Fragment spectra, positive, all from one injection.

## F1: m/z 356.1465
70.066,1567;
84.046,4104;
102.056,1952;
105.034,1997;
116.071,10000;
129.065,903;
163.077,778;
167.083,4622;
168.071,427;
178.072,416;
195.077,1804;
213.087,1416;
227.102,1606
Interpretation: The ion is C15H22N3O7+. (p = 0.99). Eluted at 45 s.
Chance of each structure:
- Glu-Glu-Pro, NC(CCC(=O)O)C(=O)NC(CCC(=O)O)C(=O)N1CCCC1C(=O)O as [M+H-H2O]+ 19%
- O=C(O)CCC(NC(=O)C1CCC(=O)N1)C(=O)N1CCCC1C(=O)O as [M+H]+ (in silico) 15%
- not listed 66%

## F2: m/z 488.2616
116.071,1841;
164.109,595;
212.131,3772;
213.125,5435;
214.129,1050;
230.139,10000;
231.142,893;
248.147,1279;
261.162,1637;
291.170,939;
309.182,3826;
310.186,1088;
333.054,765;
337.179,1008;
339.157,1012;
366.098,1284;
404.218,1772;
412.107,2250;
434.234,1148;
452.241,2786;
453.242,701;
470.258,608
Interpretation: Peaks explained: 452.241 C22H34N3O7+, 404.218 C21H30N3O5+, 309.182 C16H25N2O4+, 230.139 C11H20NO4+, 213.125 C10H17N2O3+, 116.071 C5H10NO2+. Ion C22H38N3O9+, likely [M+H]+ of C22H37N3O9; structure open. (p = 0.92). Eluted at 48 s.
Chance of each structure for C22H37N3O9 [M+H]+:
- CC(C)CC(NCC(=O)C(O)C(O)C(O)CO)C(=O)N1CCCC1C(=O)N1CCCC1C(=O)O (in silico) 10%
- CCC(C)C(NCC(=O)C(O)C(O)C(O)CO)C(=O)N1CCCC1C(=O)N1CCCC1C(=O)O (in silico) 6%
- not listed 84%

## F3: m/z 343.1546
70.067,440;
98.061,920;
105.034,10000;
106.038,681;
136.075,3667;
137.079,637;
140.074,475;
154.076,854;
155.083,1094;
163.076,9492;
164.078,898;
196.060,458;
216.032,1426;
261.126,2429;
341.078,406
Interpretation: Peaks explained: 163.076 C10H11O2+, 105.034 C7H5O+. The ion is C20H23O5+. Class: Benzene and substituted derivatives. (p = 0.99). Eluted at 49 s.
Chance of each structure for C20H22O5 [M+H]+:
- Di(propylene glycol) dibenzoate, CC(COCC(C)OC(=O)c1ccccc1)OC(=O)c1ccccc1 30%
- 2-(2-benzoyloxypropoxy)propyl benzoate, CC(COC(=O)c1ccccc1)OCC(C)OC(=O)c1ccccc1 22%
- 3-(3-benzoyloxypropoxy)propyl benzoate, O=C(OCCCOCCCOC(=O)c1ccccc1)c1ccccc1 12%
- 2-(1-benzoyloxypropan-2-yloxy)propyl benzoate, CC(COC(=O)c1ccccc1)OC(C)COC(=O)c1ccccc1 6%
- not listed 30%

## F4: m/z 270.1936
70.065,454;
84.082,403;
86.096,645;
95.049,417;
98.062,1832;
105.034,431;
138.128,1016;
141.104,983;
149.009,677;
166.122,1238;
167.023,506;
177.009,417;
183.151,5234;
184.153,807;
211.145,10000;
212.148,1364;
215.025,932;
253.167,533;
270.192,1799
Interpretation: Assigned ions: 211.145 C11H19N2O2+, 183.151 C10H19N2O+, 98.062 C5H8NO+. Ion C12H24N5O2+, likely [M+H]+ of C12H23N5O2; structure open. Class: Carboxylic acids and derivatives. (p = 0.96). Eluted at 50 s.
Chance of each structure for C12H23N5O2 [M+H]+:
- cyclo(L-Leu-Arg), CC(C)CC1NC(=O)C(CCCNC(=N)N)NC1=O 44%
- CCC(C)C1NC(=O)C(CCCNC(=N)N)NC1=O (in silico) 7%
- not listed 49%

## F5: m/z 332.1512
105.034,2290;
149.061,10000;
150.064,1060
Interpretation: Assigned ions: 149.061 C9H9O2+, 105.034 C7H5O+. Diethylene glycol dibenzoate, O=C(OCCOCCOC(=O)c1ccccc1)c1ccccc1; C18H18O5, [M+NH4]+. No standard was run. Class: Benzene and substituted derivatives. (p = 0.97). Eluted at 53 s.
Chance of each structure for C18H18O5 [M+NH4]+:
- Diethylene glycol dibenzoate, O=C(OCCOCCOC(=O)c1ccccc1)c1ccccc1 97%
- not listed 3%

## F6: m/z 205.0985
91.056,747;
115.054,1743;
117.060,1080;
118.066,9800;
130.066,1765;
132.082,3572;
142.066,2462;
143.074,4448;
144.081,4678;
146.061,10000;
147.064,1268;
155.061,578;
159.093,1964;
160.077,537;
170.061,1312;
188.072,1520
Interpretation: Fragments: 146.061 C9H8NO+, 118.066 C8H8N+. Level 2: Tryptophan | C11H12N2O2 | [M+H]+ | NC(Cc1c[nH]c2ccccc12)C(=O)O. Eluted at 56 s.

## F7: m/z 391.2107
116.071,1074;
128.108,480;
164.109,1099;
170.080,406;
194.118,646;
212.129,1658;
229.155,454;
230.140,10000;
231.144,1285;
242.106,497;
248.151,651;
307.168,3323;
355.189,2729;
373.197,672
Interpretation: Assigned ions: 355.189 C17H27N2O6+, 307.168 C16H23N2O4+, 230.140 C11H20NO4+, 212.129 C11H18NO3+, 164.109 C10H14NO+, 116.071 C5H10NO2+. Ion C17H31N2O8+, likely [M+H]+ of C17H30N2O8; structure open. Class: Carboxylic acids and derivatives. (p = 0.94). Eluted at 75 s.
Chance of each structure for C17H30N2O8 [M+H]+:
- CC(C)CC(NCC(=O)C(O)C(O)C(O)CO)C(=O)N1CCCC1C(=O)O (in silico) 17%
- CCC(C)C(NCC(=O)C(O)C(O)C(O)CO)C(=O)N1CCCC1C(=O)O (in silico) 3%
- not listed 80%

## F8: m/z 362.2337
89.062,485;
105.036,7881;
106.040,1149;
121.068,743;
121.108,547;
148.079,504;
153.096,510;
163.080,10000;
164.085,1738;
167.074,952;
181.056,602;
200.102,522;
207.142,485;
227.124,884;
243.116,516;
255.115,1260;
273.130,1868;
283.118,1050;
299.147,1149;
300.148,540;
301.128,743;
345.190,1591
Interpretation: Not annotated. Eluted at 218 s.

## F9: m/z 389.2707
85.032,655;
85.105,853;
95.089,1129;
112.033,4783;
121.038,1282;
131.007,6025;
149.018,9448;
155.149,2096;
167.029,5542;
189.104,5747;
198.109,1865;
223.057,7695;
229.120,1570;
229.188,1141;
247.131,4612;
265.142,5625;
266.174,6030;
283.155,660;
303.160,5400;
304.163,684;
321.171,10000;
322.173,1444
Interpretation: Unknown. Eluted at 339 s.

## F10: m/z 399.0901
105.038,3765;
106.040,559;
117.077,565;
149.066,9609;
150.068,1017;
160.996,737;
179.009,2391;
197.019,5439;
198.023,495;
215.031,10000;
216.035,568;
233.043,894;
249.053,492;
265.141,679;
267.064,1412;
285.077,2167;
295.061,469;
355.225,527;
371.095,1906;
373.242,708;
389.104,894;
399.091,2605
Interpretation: No confident match or formula. Eluted at 369 s.

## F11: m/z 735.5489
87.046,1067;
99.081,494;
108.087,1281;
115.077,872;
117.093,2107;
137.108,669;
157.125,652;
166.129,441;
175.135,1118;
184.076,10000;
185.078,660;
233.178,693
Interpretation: The ion is C42H76N2O6P+. (p = 0.90). Eluted at 567 s.

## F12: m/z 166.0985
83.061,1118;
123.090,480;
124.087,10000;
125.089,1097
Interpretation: Assigned ions: 124.087 C6H10N3+, 123.090 C7H11N2+, 83.061 C4H7N2+. Ion C8H12N3O+, likely [M+H]+ of C8H11N3O; structure open. Class: Organonitrogen compounds. (p = 0.96). Eluted at 729 s.
Chance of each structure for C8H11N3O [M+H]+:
- N-(4,6-dimethylpyrimidin-2-yl)acetamide, CC(=O)Nc1nc(C)cc(C)n1 5%
- N-(2,5-dimethylpyrimidin-4-yl)acetamide, CC(=O)Nc1nc(C)ncc1C (in silico) 5%
- not listed 90%

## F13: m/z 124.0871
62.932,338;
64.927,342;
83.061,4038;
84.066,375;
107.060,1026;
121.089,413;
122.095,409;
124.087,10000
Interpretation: Fragments: 107.060 C6H7N2+, 83.061 C4H7N2+. The ion is C6H10N3+. Class: Diazines. (p = 1.00). Eluted at 732 s.

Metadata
Organism or sample type: Homo sapiens
Acquired on: maXis
Preparation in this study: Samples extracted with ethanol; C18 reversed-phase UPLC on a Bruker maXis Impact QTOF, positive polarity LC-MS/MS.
Material: feces
Method: C18 RP-UPLC maXis Impact positive mode
Clinical group: healthy late preterm infant
MassIVE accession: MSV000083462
